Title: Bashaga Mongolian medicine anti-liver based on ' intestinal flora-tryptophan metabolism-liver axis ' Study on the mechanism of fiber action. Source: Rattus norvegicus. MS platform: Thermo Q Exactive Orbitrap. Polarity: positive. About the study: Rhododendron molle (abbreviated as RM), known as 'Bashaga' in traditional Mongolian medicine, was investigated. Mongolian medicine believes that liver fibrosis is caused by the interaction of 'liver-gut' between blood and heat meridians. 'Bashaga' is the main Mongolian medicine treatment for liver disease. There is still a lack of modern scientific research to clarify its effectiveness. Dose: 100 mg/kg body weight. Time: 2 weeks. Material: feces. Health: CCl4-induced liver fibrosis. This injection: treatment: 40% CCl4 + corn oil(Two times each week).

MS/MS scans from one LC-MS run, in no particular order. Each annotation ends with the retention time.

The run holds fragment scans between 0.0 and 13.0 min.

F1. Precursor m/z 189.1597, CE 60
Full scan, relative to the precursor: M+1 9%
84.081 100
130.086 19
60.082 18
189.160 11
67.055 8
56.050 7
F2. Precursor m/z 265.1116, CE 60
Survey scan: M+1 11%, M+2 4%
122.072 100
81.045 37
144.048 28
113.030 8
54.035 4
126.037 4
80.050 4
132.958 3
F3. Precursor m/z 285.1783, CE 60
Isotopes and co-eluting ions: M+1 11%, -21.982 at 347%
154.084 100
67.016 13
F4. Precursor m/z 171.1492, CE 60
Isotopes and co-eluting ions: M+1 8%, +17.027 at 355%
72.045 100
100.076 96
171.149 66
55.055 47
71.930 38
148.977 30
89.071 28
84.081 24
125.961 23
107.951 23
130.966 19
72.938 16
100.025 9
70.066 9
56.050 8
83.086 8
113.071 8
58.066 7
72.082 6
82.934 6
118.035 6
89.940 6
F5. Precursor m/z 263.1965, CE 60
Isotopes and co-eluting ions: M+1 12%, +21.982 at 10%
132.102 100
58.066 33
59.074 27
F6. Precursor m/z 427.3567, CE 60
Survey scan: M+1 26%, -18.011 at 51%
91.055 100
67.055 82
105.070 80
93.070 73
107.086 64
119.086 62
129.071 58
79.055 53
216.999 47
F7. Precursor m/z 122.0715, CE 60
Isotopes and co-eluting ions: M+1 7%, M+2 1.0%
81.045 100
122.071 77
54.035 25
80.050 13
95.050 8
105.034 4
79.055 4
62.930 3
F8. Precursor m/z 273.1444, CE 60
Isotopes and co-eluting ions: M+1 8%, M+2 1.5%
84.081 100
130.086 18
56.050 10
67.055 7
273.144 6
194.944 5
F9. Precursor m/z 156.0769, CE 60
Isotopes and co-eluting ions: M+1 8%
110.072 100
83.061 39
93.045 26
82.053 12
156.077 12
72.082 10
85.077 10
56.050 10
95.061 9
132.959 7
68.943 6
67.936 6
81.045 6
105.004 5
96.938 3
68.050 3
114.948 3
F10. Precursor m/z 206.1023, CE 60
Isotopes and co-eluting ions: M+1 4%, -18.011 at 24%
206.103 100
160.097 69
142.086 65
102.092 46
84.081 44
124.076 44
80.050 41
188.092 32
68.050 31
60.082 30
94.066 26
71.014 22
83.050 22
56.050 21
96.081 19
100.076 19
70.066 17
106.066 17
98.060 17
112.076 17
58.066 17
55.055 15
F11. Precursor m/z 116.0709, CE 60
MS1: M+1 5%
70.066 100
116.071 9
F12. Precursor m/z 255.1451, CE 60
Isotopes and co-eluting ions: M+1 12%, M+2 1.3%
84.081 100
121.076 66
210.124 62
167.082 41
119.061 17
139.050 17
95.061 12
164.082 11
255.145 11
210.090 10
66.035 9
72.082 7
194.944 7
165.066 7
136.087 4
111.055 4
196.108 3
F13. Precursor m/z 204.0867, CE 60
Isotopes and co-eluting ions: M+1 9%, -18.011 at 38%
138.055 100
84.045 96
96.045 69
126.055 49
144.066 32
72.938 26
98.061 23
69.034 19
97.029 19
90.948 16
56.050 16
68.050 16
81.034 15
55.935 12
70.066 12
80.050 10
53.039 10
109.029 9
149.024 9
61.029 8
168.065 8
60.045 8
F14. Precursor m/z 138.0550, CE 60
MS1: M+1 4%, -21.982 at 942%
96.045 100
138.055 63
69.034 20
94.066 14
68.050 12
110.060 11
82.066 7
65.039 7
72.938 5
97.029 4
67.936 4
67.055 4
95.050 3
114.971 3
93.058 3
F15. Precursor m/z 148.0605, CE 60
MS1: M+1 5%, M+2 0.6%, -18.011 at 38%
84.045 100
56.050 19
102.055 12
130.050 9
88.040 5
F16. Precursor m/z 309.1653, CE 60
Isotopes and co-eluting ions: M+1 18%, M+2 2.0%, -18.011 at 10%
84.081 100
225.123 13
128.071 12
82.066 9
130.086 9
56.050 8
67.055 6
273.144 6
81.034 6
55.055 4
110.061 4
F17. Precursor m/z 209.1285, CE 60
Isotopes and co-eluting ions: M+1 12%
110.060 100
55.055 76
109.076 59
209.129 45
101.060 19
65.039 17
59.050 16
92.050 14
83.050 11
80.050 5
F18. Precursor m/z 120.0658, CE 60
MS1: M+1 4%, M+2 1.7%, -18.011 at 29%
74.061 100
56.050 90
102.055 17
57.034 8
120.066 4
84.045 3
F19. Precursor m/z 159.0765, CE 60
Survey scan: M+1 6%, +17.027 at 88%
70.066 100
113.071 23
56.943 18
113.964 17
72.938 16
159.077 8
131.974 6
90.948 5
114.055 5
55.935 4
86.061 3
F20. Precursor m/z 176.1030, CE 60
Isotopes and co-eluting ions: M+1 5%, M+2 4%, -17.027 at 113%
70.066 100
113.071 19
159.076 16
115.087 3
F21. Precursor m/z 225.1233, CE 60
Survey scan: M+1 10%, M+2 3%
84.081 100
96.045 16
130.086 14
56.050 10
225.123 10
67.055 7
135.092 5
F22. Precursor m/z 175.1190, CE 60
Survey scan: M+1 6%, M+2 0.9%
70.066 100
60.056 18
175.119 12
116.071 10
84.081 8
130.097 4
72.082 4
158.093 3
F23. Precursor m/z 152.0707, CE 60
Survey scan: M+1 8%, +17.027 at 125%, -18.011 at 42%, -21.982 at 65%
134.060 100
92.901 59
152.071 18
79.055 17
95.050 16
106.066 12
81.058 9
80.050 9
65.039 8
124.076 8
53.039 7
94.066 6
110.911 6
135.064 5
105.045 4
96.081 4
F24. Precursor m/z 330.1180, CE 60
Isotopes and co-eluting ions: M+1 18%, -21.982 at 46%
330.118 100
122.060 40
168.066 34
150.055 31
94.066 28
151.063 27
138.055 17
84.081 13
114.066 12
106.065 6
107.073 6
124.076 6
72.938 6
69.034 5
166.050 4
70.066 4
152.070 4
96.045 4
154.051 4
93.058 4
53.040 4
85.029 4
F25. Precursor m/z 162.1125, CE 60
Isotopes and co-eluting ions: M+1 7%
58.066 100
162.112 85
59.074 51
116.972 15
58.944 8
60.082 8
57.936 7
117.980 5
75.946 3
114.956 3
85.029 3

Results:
F1 (189.1597): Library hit: Nepsilon,nepsilon,nepsilon-trimethyllysine; C9H20N2O2; [M+H]+; C[N+](C)(C)CCCCC(N)C(=O)[O-]. Eluted at 1.30 min.
Assigned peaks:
56.050: C3H6N+
60.082: C3H10N+ protonated trimethylamine
67.055: C5H7+
84.081: C5H10N+
130.086: C6H12NO2+
189.160: precursor
F2 (265.1116): Putatively Thiamine (C12H17N4OS, [M]+): c1(=N)[nH]c(C)ncc1C[n+]1csc(CCO)c1C. Eluted at 1.62 min.
Assigned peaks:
54.035: C3H4N+
80.050: C5H6N+
81.045: C4H5N2+
122.072: C6H8N3+ (*Cc1cnc(C)[nH]c1=N)
126.037: C6H8NS+
144.048: C6H10NOS+
F3 (285.1783): The ion is C12H26N2NaO4+. Eluted at 1.73 min.
Assigned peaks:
67.016: C2H4NaO+
154.084: C6H13NNaO2+
F4 (171.1492): The ion is C9H19N2O+. Eluted at 1.41 min.
Assigned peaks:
55.055: C4H7+
56.050: C3H6N+
58.066: C3H8N+
70.066: C4H8N+
72.045: C3H6NO+
72.082: C4H10N+
83.086: C6H11+
84.081: C5H10N+
89.071: C3H9N2O+
100.076: C5H10NO+
113.071: C5H9N2O+
171.149: precursor
F5 (263.1965): The ion is C12H27N2O4+. Estimated probability 1.00. Eluted at 1.69 min.
Assigned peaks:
58.066: C3H8N+
132.102: C6H14NO2+
F6 (427.3567): Ion formula probably C29H47O2+. Eluted at 0.44 min.
Assigned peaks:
67.055: C5H7+
79.055: C6H7+
91.055: C7H7+
93.070: C7H9+
105.070: C8H9+
107.086: C8H11+
119.086: C9H11+
129.071: C10H9+
F7 (122.0715): The ion is C6H8N3+. Estimated probability 1.00. Eluted at 1.62 min.
Assigned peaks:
54.035: C3H4N+
80.050: C5H6N+
81.045: C4H5N2+
122.071: precursor
F8 (273.1444): The ion is C12H21N2O5+. Class: Carboxylic acids and derivatives. Estimated probability 0.98. Eluted at 1.41 min.
Assigned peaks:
56.050: C3H6N+
67.055: C5H7+
84.081: C5H10N+
130.086: C6H12NO2+
273.144: precursor
F9 (156.0769): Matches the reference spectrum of histidine. Formula C6H9N3O2, ion [M+H]+, structure NC(Cc1cnc[nH]1)C(=O)O. Eluted at 1.37 min.
Assigned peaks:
56.050: C3H6N+
68.050: C4H6N+
81.045: C4H5N2+ (*Cc1cnc[nH]1)
83.061: C4H7N2+ (*Cc1cnc[nH]1)
93.045: C5H5N2+
95.061: C5H7N2+
110.072: C5H8N3+ histidine immonium
156.077: precursor
F10 (206.1023): Ion C8H16NO5+, likely [M+H]+ of C8H15NO5; structure open. Eluted at 1.55 min.
Candidates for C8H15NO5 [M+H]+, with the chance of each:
Casuarine, OCC1C(O)C(O)C2C(O)C(O)CN12 0.10
other 0.90
Assigned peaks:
55.055: C4H7+
56.050: C3H6N+
58.066: C3H8N+
60.082: C3H10N+
68.050: C4H6N+
70.066: C4H8N+
71.014: C3H3O2+
80.050: C5H6N+
83.050: C5H7O+
84.081: C5H10N+
94.066: C6H8N+
96.081: C6H10N+
98.060: C5H8NO+
100.076: C5H10NO+
102.092: C5H12NO+
106.066: C7H8N+
112.076: C6H10NO+
124.076: C7H10NO+
142.086: C7H12NO2+
160.097: C7H14NO3+
188.092: C8H14NO4+
206.103: precursor
F11 (116.0709): The ion is C5H10NO2+. Class: Carboxylic acids and derivatives. Eluted at 1.69 min.
Candidates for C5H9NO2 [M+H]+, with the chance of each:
Proline, O=C(O)C1CCCN1 0.32
other 0.68
Assigned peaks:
70.066: C4H8N+
116.071: precursor
F12 (255.1451): The ion is C11H19N4O3+. Estimated probability 0.91. Eluted at 1.34 min.
Assigned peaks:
66.035: C4H4N+
72.082: C4H10N+
84.081: C5H10N+
95.061: C5H7N2+
111.055: C5H7N2O+
119.061: C7H7N2+
121.076: C7H9N2+
136.087: C7H10N3+
139.050: C6H7N2O2+
164.082: C8H10N3O+
165.066: C8H9N2O2+
167.082: C8H11N2O2+
210.124: C10H16N3O2+
255.145: precursor
F13 (204.0867): The ion is C8H14NO5+. Estimated probability 1.00. Eluted at 1.72 min.
Assigned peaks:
53.039: C4H5+
56.050: C3H6N+
60.045: C2H6NO+
61.029: C2H5O2+
68.050: C4H6N+
69.034: C4H5O+
70.066: C4H8N+
80.050: C5H6N+
81.034: C5H5O+
84.045: C4H6NO+
96.045: C5H6NO+
97.029: C5H5O2+
98.061: C5H8NO+
109.029: C6H5O2+
126.055: C6H8NO2+
138.055: C7H8NO2+
144.066: C6H10NO3+
168.065: C8H10NO3+
F14 (138.0550): The ion is C7H8NO2+. Class: Pyridines and derivatives. Estimated probability 1.00. Eluted at 1.73 min.
Assigned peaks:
65.039: C5H5+
68.050: C4H6N+
69.034: C4H5O+
82.066: C5H8N+
94.066: C6H8N+
96.045: C5H6NO+
110.060: C6H8NO+
138.055: precursor
F15 (148.0605): glutamic acid, C5H9NO4, [M+H]+, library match (level 2). SMILES NC(CCC(=O)O)C(=O)O No standard was run, so an isomer is possible. Eluted at 1.48 min.
Assigned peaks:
56.050: C3H6N+
84.045: C4H6NO+
102.055: C4H8NO2+
130.050: C5H8NO3+
F16 (309.1653): C12H24N2O7, [M+H]+: fructosyl-lysine or an isomer (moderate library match). C(O)(C(O)CO)C(O)C(=O)CNCCCCC(N)C(=O)O. Eluted at 1.30 min.
Assigned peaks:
55.055: C4H7+
56.050: C3H6N+
67.055: C5H7+
81.034: C5H5O+
82.066: C5H8N+
84.081: C5H10N+
110.061: C6H8NO+
128.071: C6H10NO2+
130.086: C6H12NO2+
F17 (209.1285): The ion is C11H17N2O2+. Estimated probability 0.98. Eluted at 1.33 min.
Assigned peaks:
55.055: C4H7+
59.050: C3H7O+
65.039: C5H5+
80.050: C5H6N+
83.050: C5H7O+
92.050: C6H6N+
101.060: C5H9O2+
109.076: C6H9N2+
110.060: C6H8NO+
209.129: precursor
F18 (120.0658): Ion C4H10NO3+, likely [M+H]+ of C4H9NO3; structure open. Eluted at 1.48 min.
Candidates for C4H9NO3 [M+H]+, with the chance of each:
threonine, CC(O)C(N)C(=O)O 0.16
other 0.84
Assigned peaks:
56.050: C3H6N+
57.034: C3H5O+
74.061: C3H8NO+
102.055: C4H8NO2+
120.066: precursor
F19 (159.0765): The ion is C6H11N2O3+. Estimated probability 1.00. Eluted at 1.51 min.
Assigned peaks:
70.066: C4H8N+
113.071: C5H9N2O+
114.055: C5H8NO2+
159.077: precursor
F20 (176.1030): Neutral formula C6H13N3O3 ([M+H]+); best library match Citrulline, SMILES C(CCNC(N)=O)C(N)C(=O)O. Eluted at 1.51 min.
Assigned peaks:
70.066: C4H8N+
113.071: C5H9N2O+
115.087: C5H11N2O+
159.076: C6H11N2O3+
F21 (225.1233): The ion is C11H17N2O3+. Estimated probability 1.00. Eluted at 1.66 min.
Candidates, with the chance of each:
2-amino-6-(3-hydroxypyridin-1-ium-1-yl)hexanoic acid, NC(CCCC[n+]1cccc(O)c1)C(=O)O as [M]+ 0.22
NC(CCCCn1ccc(=O)cc1)C(=O)O as [M+H]+ (in silico) 0.06
other 0.72
Assigned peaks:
56.050: C3H6N+
67.055: C5H7+
84.081: C5H10N+
96.045: C5H6NO+
130.086: C6H12NO2+
135.092: C8H11N2+
225.123: precursor
F22 (175.1190): [M+H]+ of Arginine (C6H14N4O2); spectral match. N=C(N)NCCCC(N)C(=O)O. Eluted at 1.37 min.
Assigned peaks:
70.066: C4H8N+
72.082: C4H10N+
116.071: C5H10NO2+ (*CCCC(N)C(=O)O)
130.097: C5H12N3O+
175.119: precursor
F23 (152.0707): Ion C8H10NO2+, likely [M+H]+ of C8H9NO2; structure open. Eluted at 1.51 min.
Assigned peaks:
53.039: C4H5+
65.039: C5H5+
79.055: C6H7+
80.050: C5H6N+
94.066: C6H8N+
95.050: C6H7O+
106.066: C7H8N+
124.076: C7H10NO+
134.060: C8H8NO+
152.071: precursor
F24 (330.1180): The ion is C14H20NO8+. Estimated probability 0.98. Eluted at 1.58 min.
Assigned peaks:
53.040: C4H5+
69.034: C4H5O+
70.066: C4H8N+
84.081: C5H10N+
85.029: C4H5O2+
94.066: C6H8N+
96.045: C5H6NO+
106.065: C7H8N+
107.073: C7H9N+•
122.060: C7H8NO+
124.076: C7H10NO+
138.055: C7H8NO2+
150.055: C8H8NO2+
151.063: C8H9NO2+•
154.051: C7H8NO3+
166.050: C8H8NO3+
168.066: C8H10NO3+
330.118: precursor
F25 (162.1125): The ion is C7H16NO3+. Estimated probability 1.00. Eluted at 1.59 min.
Candidates, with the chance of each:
C[N+](C)(C)CC(O)C(=O)CO as [M]+ (in silico) 0.16
homoserine betaine, C[N+](C)(C)C(CCO)C(=O)[O-] as [M+H]+ 0.08
(2-hydroxy-3-methoxy-3-oxopropyl)-trimethylazanium, COC(=O)C(O)C[N+](C)(C)C as [M]+ 0.06
Carnitine, C[N+](C)(C)CC(O)CC(=O)O as [M]+ 0.05
C[N+](C)(C)C(C=O)C(O)CO as [M]+ (in silico) 0.03
other 0.62
Assigned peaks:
58.066: C3H8N+
60.082: C3H10N+
162.112: precursor
